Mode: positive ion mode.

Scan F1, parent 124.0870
(55.0550,0.7) = C4H7+
(69.0701,1.1) = C5H9+
(79.0550,0.8)
(80.0496,1.9) = C5H6N+
(81.0700,1.8)
(83.0500,0.7)
(83.0604,5.1) = C4H7N2+
(84.0445,3.6)
(84.0556,1.2) = C3H6N3+
(84.9597,2.9)
(95.0490,1.0)
(96.0443,1.9)
(107.0603,2.9) = C6H7N2+
(124.0871,100.0) = C6H10N3+ precursor
ID: Composition C6H10N3+; not identified further. Class: Diazines. Retention time: 307 s.

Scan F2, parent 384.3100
(60.0812,11.8) = C3H10N+
(81.0700,4.7) = C6H9+
(84.0808,5.5) = C5H10N+
(85.0285,100.0) = C4H5O2+
(86.0318,4.9)
(95.0855,3.6)
(109.1013,4.9) = C8H13+
(121.1013,2.7)
(123.1169,3.4)
(129.1024,3.4)
(144.1020,3.0)
(325.2367,6.1) = C19H33O4+
(367.2993,2.8)
(384.3102,43.7) = C22H42NO4+ precursor
ID: Level 3: CAR 15:1 | C22H41NO4 | [M+H]+. Retention time: 303 s.

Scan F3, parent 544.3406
(60.0812,5.2) = C3H10N+
(86.0964,19.3) = C5H12N+
(104.1069,61.6) = C5H14NO+
(105.1103,3.4)
(124.9999,6.9) = C2H6O4P+
(184.0735,100.0) = C5H15NO4P+
(185.0769,5.9)
(526.3298,2.0)
(544.3405,4.6) = C28H51NO7P+ precursor
ID: Fragments are those of a lysophosphatidylcholine. Mass fits LPC 20:4, C28H50NO7P, as [M+H]+. Retention time: 305 s.

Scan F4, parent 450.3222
(60.0448,76.4) = C2H6NO+
(81.0700,50.5) = C6H9+
(95.0855,36.5) = C7H11+
(107.0855,26.9) = C8H11+
(109.1013,33.0) = C8H13+
(121.1012,28.9) = C9H13+
(147.1172,29.1) = C11H15+
(311.2580,27.5) = C19H35O3+
(337.2522,34.3) = C24H33O+
(355.2634,67.4) = C24H35O2+
(356.2665,25.3)
(357.2789,100.0) = C24H37O2+
(373.2736,26.4) = C24H37O3+
(397.3107,40.6)
ID: Composition C26H44NO5+; not identified further. Class: Steroids and steroid derivatives. Retention time: 306 s.

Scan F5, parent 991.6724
(60.0811,4.2) = C3H10N+
(86.0963,15.5) = C5H12N+
(104.1068,100.0) = C5H14NO+
(105.1100,5.0)
(124.9997,3.8)
(184.0732,75.5) = C5H15NO4P+
(185.0766,3.8)
(478.3289,3.7)
(496.3395,20.4)
(497.3427,5.9)
ID: Composition C48H101N2O14P2+; not identified further. Class: Glycerophospholipids. Retention time: 312 s.

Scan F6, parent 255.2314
(57.0703,100.0) = C4H9+
(69.0702,92.3) = C5H9+
(71.0858,72.9) = C5H11+
(81.0700,66.2) = C6H9+
(83.0856,94.9) = C6H11+
(85.1012,41.4) = C6H13+
(93.0699,42.1) = C7H9+
(95.0855,56.8) = C7H11+
(97.1012,70.6) = C7H13+
(107.0855,43.4) = C8H11+
(121.1013,57.1) = C9H13+
(135.1169,67.1) = C10H15+
(149.1325,52.6)
(219.2106,66.3) = C16H27+
ID: Composition C16H31O2+; not identified further. Class: Fatty Acyls. Retention time: 312 s.

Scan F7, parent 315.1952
(57.0703,4.2)
(76.0395,6.5)
(81.0700,4.9)
(95.0855,6.5)
(109.1012,4.5)
(147.0805,5.2) = C10H11O+
(187.1119,100.0) = C13H15O+
(188.1152,15.8)
(199.1119,8.3) = C14H15O+
(213.1274,5.6) = C15H17O+
(227.1431,7.2) = C16H19O+
(256.0027,5.6)
(269.1894,10.4) = C19H25O+
(315.1950,58.3) = C20H27O3+ precursor
ID: Level 3: C20H26O3 | [M+H]+ | 1,4a-dimethyl-9-oxo-7-propan-2-yl-3,4,10,10a-tetrahydro-2H-phenanthrene-1-carboxylic acid or isomer | c1cc(C(C)C)cc2c1C1(C)CCCC(C)(C(=O)O)C1CC2=O. (Lipids and lipid-like molecules / Prenol lipids). Retention time: 309 s.

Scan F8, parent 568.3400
(60.0811,5.6) = C3H10N+
(86.0964,21.4) = C5H12N+
(104.1069,72.9) = C5H14NO+
(105.1102,3.8)
(124.9999,8.1) = C2H6O4P+
(184.0734,100.0) = C5H15NO4P+
(185.0771,5.6)
(550.3297,2.2)
(568.3391,5.2) = C30H51NO7P+ precursor
ID: Level 3: LPC 22:6 | C30H50NO7P | [M+H]+. Retention time: 305 s.

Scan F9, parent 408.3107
(95.0854,6.7) = C7H11+
(135.1168,8.1) = C10H15+
(147.1168,6.9) = C11H15+
(161.1323,6.8) = C12H17+
(213.1637,9.6) = C16H21+
(319.2414,9.9) = C24H31+
(337.2518,43.6) = C24H33O+
(338.2552,14.1)
(355.2628,100.0) = C24H35O2+
(356.2661,28.9)
(357.2781,55.3)
(373.2733,36.0) = C24H37O3+
(374.2769,11.0)
(408.3107,7.8) = C24H42NO4+ precursor
ID: Composition C24H42NO4+; not identified further. Class: Steroids and steroid derivatives. Retention time: 302 s.

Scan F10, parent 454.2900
(57.0703,12.6) = C4H9+
(62.0604,21.1) = C2H8NO+
(69.0702,4.9) = C5H9+
(71.0858,10.8) = C5H11+
(81.0700,7.5) = C6H9+
(83.0856,6.4) = C6H11+
(85.1012,8.9) = C6H13+
(95.0854,11.2) = C7H11+
(103.0389,4.8) = C4H7O3+
(109.1012,8.3) = C8H13+
(155.0103,8.0) = C3H8O5P+
(282.2784,12.1) = C18H36NO+
(313.2728,100.0) = C19H37O3+
(314.2761,23.8)
ID: lysophosphatidylethanolamine; LPE 16:0; C21H44NO7P; [M+H]+. Retention time: 310 s.

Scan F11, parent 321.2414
(57.0703,32.2) = C4H9+
(67.0545,68.0) = C5H7+
(79.0544,33.4) = C6H7+
(81.0700,88.4) = C6H9+
(85.1012,43.5) = C6H13+
(93.0699,45.0) = C7H9+
(95.0855,100.0) = C7H11+
(105.0699,45.1) = C8H9+
(107.0855,31.7) = C8H11+
(113.0962,32.0) = C7H13O+
(119.0856,32.3) = C9H11+
(123.0805,53.7) = C8H11O+
(131.0857,40.0) = C10H11+
(303.2306,55.5) = C20H31O2+
ID: C20H33O3+; most likely C20H32O3 as [M+H]+. No structure assigned. Retention time: 315 s.

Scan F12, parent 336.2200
(57.0703,13.6) = C4H9+
(67.0545,8.6) = C5H7+
(69.0701,7.7) = C5H9+
(71.0857,11.9) = C5H11+
(81.0700,15.6) = C6H9+
(85.1012,6.4) = C6H13+
(93.0699,7.6) = C7H9+
(95.0854,17.2) = C7H11+
(105.0698,5.6)
(109.1012,8.3) = C8H13+
(119.0857,6.1)
(126.0220,100.0) = C2H8NO3S+
(139.0755,7.9)
(301.2152,6.4)
ID: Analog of FA 14:1 amide of taurine; mass difference +2.0157, +H2. Formula C16H33NO4S, [M+H]+. The formula is firmer than the structure. Retention time: 307 s.

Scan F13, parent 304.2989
(58.0655,21.4) = C3H8N+
(91.0542,59.7) = C7H7+
(92.0574,4.7)
(212.2374,29.7) = C14H30N+
(213.2408,5.3)
(304.2990,100.0) = C21H38N+ precursor
ID: [M]+ of C21H38N: Benzododecinium, CCCCCCCCCCCC[N+](C)(C)Cc1ccccc1, or an isomer much like it. Class: Benzene and substituted derivatives. Retention time: 306 s.
Ranked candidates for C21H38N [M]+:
  Benzododecinium, CCCCCCCCCCCC[N+](C)(C)Cc1ccccc1: 0.97
  something else: 0.03

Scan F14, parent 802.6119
(135.1168,4.6) = C10H15+
(149.1323,3.6)
(175.1480,3.6)
(195.1381,4.4) = C12H19O2+
(215.1792,5.8) = C16H23+
(221.1532,4.2) = C14H21O2+
(243.2102,3.7)
(247.1686,3.6)
(321.2566,4.2) = C24H33+
(339.2678,11.1) = C24H35O+
(357.2784,100.0) = C24H37O2+
(358.2816,26.7)
(375.2888,6.8) = C24H39O3+
(410.3260,5.0) = C24H44NO4+
ID: Composition C48H84NO8+; not identified further. This ion alone may not settle the call. Retention time: 300 s.

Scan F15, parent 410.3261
(81.0699,8.4) = C6H9+
(95.0854,7.2) = C7H11+
(121.1012,6.8) = C9H13+
(135.1168,10.2) = C10H15+
(149.1324,7.1) = C11H17+
(161.1322,7.6) = C12H17+
(175.1481,7.4) = C13H19+
(195.1380,7.3) = C12H19O2+
(215.1793,11.0) = C16H23+
(221.1534,8.0) = C14H21O2+
(247.1686,6.3)
(339.2679,12.7) = C24H35O+
(357.2785,100.0) = C24H37O2+
(358.2819,31.1)
ID: Neutral formula C24H40O4 ([M+NH4]+); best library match Deoxycholic acid, SMILES CC(CCC(=O)O)C1CCC2C3CCC4CC(O)CCC4(C)C3CC(O)C12C. Could also be ChenoDeoxyCholic acid (CC(CCC(=O)O)C1CCC2C3C(O)CC4CC(O)CCC4(C)C3CCC12C). Belongs to Lipids and lipid-like molecules > Steroids and steroid derivatives. Retention time: 300 s.

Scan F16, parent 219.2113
(67.0545,24.1) = C5H7+
(69.0702,15.5) = C5H9+
(79.0543,17.5) = C6H7+
(81.0700,44.1) = C6H9+
(93.0698,32.0) = C7H9+
(95.0855,40.6) = C7H11+
(107.0855,41.0) = C8H11+
(109.1013,28.3) = C8H13+
(121.1012,60.3) = C9H13+
(123.1168,14.8) = C9H15+
(135.1169,59.7) = C10H15+
(149.1325,45.8) = C11H17+
(163.1478,28.1) = C12H19+
(219.2105,100.0) = C16H27+ precursor
ID: Composition C16H27+; not identified further. Retention time: 314 s.

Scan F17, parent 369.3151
(81.0700,31.8) = C6H9+
(85.0284,29.6)
(95.0854,31.6) = C7H11+
(107.0855,23.2) = C8H11+
(109.1012,25.1) = C8H13+
(113.0961,29.4) = C7H13O+
(121.1012,24.2) = C9H13+
(135.1170,25.0) = C10H15+
(147.1169,23.8) = C11H15+
(149.0961,100.0) = C10H13O+
(161.1323,33.1) = C12H17+
(215.1792,24.9) = C16H23+
(351.3042,33.8) = C26H39+
(369.3148,21.9) = C26H41O+ precursor
ID: Composition C26H41O+; not identified further. Class: Steroids and steroid derivatives. Retention time: 308 s.

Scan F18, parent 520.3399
(60.0811,3.5)
(86.0964,14.6) = C5H12N+
(104.1069,29.4) = C5H14NO+
(124.9999,5.5) = C2H6O4P+
(184.0735,100.0) = C5H15NO4P+
(185.0770,5.7)
(520.3406,3.0) = C26H51NO7P+ precursor
ID: Lipid: LPC 18:2 (C26H50NO7P, [M+H]+). Retention time: 304 s.

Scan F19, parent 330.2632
(67.0545,69.3) = C5H7+
(69.0701,48.1) = C5H9+
(81.0700,100.0) = C6H9+
(83.0856,50.6) = C6H11+
(93.0698,58.4) = C7H9+
(95.0855,80.2) = C7H11+
(107.0856,48.6) = C8H11+
(109.1012,60.7) = C8H13+
(121.1012,48.7) = C9H13+
(133.1012,40.6) = C10H13+
(135.1169,47.2) = C10H15+
(139.1119,40.0) = C9H15O+
(149.0962,38.7) = C10H13O+
(277.2156,61.4) = C18H29O2+
ID: Composition C18H36NO4+; not identified further. Retention time: 297 s.

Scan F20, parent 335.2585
(67.0545,77.0) = C5H7+
(81.0700,100.0) = C6H9+
(91.0542,50.5) = C7H7+
(93.0698,65.5) = C7H9+
(95.0854,95.6) = C7H11+
(105.0699,74.9) = C8H9+
(107.0856,57.0) = C8H11+
(109.1012,54.0) = C8H13+
(119.0856,56.3) = C9H11+
(121.1026,50.6)
(131.0857,62.3) = C10H11+
(133.1013,59.6) = C10H13+
(145.1013,53.3) = C11H13+
(301.2154,66.3) = C20H29O2+
ID: Composition C21H35O3+; not identified further. Retention time: 315 s.

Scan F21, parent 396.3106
(60.0811,15.4) = C3H10N+
(69.0701,6.7) = C5H9+
(81.0699,10.6) = C6H9+
(85.0284,100.0) = C4H5O2+
(95.0854,9.0) = C7H11+
(109.1011,5.8) = C8H13+
(133.1013,4.9) = C10H13+
(135.1169,5.3) = C10H15+
(147.1168,5.2) = C11H15+
(159.1167,5.1) = C12H15+
(161.1323,4.8) = C12H17+
(339.2679,10.1)
(357.2784,25.0)
(396.3108,46.0) = C23H42NO4+ precursor
ID: Composition C23H42NO4+; not identified further. Class: Fatty Acyls. Retention time: 299 s.

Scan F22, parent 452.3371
(60.0448,23.9)
(81.0700,10.1) = C6H9+
(95.0854,8.8) = C7H11+
(104.1069,35.2)
(135.1169,11.2) = C10H15+
(149.1325,8.0) = C11H17+
(161.1323,8.8) = C12H17+
(175.1482,7.8) = C13H19+
(195.1382,7.8) = C12H19O2+
(215.1793,11.8) = C16H23+
(221.1535,7.9) = C14H21O2+
(339.2680,13.0) = C24H35O+
(357.2786,100.0) = C24H37O2+
(358.2820,29.1)
ID: Composition C26H46NO5+; not identified further. Class: Steroids and steroid derivatives. Retention time: 300 s.

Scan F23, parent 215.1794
(81.0699,6.3) = C6H9+
(93.0698,5.2) = C7H9+
(95.0854,8.4) = C7H11+
(105.0699,10.1) = C8H9+
(107.0855,10.6) = C8H11+
(109.1011,5.6) = C8H13+
(119.0856,12.6) = C9H11+
(121.1012,10.3) = C9H13+
(133.1013,13.1) = C10H13+
(145.1011,9.3) = C11H13+
(159.1167,13.5) = C12H15+
(173.1324,7.4) = C13H17+
(188.1070,4.5)
(215.1793,100.0) = C16H23+ precursor
ID: Composition C16H23+; not identified further. Retention time: 300 s.

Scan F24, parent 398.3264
(60.0811,13.5) = C3H10N+
(81.0699,3.3)
(85.0284,100.0) = C4H5O2+
(86.0317,4.6)
(95.0854,3.5)
(107.0855,2.0)
(109.1012,2.4)
(121.1012,2.9)
(135.1169,3.0)
(144.1019,3.2)
(149.1324,2.2)
(339.2526,2.9)
(398.3264,36.9) = C23H44NO4+ precursor
ID: CAR 16:1, C23H43NO4, [M+H]+; acylcarnitine by its class-specific fragments. Retention time: 308 s.

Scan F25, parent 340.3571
(57.0702,0.6) = C4H9+
(58.0655,0.6) = C3H8N+
(81.0699,0.9) = C6H9+
(83.0856,0.6) = C6H11+
(95.0854,1.1) = C7H11+
(186.2216,3.8) = C12H28N+
(200.2009,4.5) = C12H26NO+
(201.2044,0.7)
(321.2569,1.0)
(322.2605,2.9)
(323.2639,0.5)
(340.3570,100.0) = C22H46NO+ precursor
ID: Composition C22H46NO+; not identified further. Retention time: 298 s.

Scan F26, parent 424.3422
(55.0547,3.1)
(60.0812,16.8) = C3H10N+
(69.0701,7.8) = C5H9+
(81.0699,4.0) = C6H9+
(83.0856,5.9) = C6H11+
(85.0284,100.0) = C4H5O2+
(86.0318,4.6)
(95.0855,3.9)
(97.1012,4.0) = C7H13+
(109.1012,3.0)
(144.1019,3.8)
(149.0961,6.6) = C10H13O+
(424.3421,44.2) = C25H46NO4+ precursor
ID: Composition C25H46NO4+; not identified further. Class: Fatty Acyls. Retention time: 311 s.

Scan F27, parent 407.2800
(81.0699,17.8) = C6H9+
(95.0854,46.7) = C7H11+
(121.1012,15.8) = C9H13+
(126.0220,69.0)
(145.1012,16.7) = C11H13+
(193.0497,15.9) = C10H9O4+
(213.1638,15.2) = C16H21+
(325.2517,26.6) = C23H33O+
(335.2361,38.5) = C24H31O+
(353.2471,100.0) = C24H33O2+
(354.2504,34.0)
(355.2618,21.0)
(371.2576,70.2) = C24H35O3+
(372.2613,24.2)
ID: C24H39O5+; most likely C24H38O5 as [M+H]+. No structure assigned. Class: Steroids and steroid derivatives. Retention time: 298 s.

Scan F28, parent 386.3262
(59.0495,2.1)
(60.0812,11.5) = C3H10N+
(81.0699,2.2)
(85.0284,100.0) = C4H5O2+
(86.0317,4.7)
(95.0854,2.7)
(97.1011,2.2)
(113.0961,2.1)
(144.1019,2.7)
(159.0763,2.1)
(327.2522,5.0) = C19H35O4+
(351.3042,2.1)
(386.3262,37.7) = C22H44NO4+ precursor
ID: Lipid: CAR 15:0 (C22H43NO4, [M+H]+). Retention time: 308 s.

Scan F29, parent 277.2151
(67.0545,67.2) = C5H7+
(79.0544,40.4) = C6H7+
(81.0700,97.2) = C6H9+
(93.0698,100.0) = C7H9+
(95.0855,92.5) = C7H11+
(105.0699,43.6) = C8H9+
(107.0855,51.3) = C8H11+
(109.1013,43.0) = C8H13+
(119.0857,34.0) = C9H11+
(121.1012,52.6) = C9H13+
(133.1013,37.7) = C10H13+
(135.1169,37.1) = C10H15+
(147.1169,34.4) = C11H15+
(277.2153,67.3) = C18H29O2+ precursor
ID: Composition C18H29O2+; not identified further. Class: Fatty Acyls. Retention time: 309 s.

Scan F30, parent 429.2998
(95.0854,14.9) = C7H11+
(145.1012,13.9) = C11H13+
(155.0855,32.2) = C12H11+
(173.0961,30.8) = C12H13O+
(183.1170,26.6) = C14H15+
(209.1325,18.3) = C16H17+
(210.1399,18.0) = C16H18+•
(211.1477,14.4) = C16H19+
(353.2472,40.3) = C24H33O2+
(354.2509,12.9)
(393.2787,23.5) = C27H37O2+
(411.2893,100.0) = C27H39O3+
(412.2927,37.1)
(429.3001,29.7) = C27H41O4+ precursor
ID: Composition C27H41O4+; not identified further. Class: Steroids and steroid derivatives. Retention time: 312 s.

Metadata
Sample origin: Mus musculus
Mass spectrometer: Q Exactive
Treatment: air (control)
Material: feces
Health: healthy
Medium: high-fat diet
Genotype: Ldlr knockout
Method: RPLC positive mode Q Exactive
Time: age 16 weeks
Study: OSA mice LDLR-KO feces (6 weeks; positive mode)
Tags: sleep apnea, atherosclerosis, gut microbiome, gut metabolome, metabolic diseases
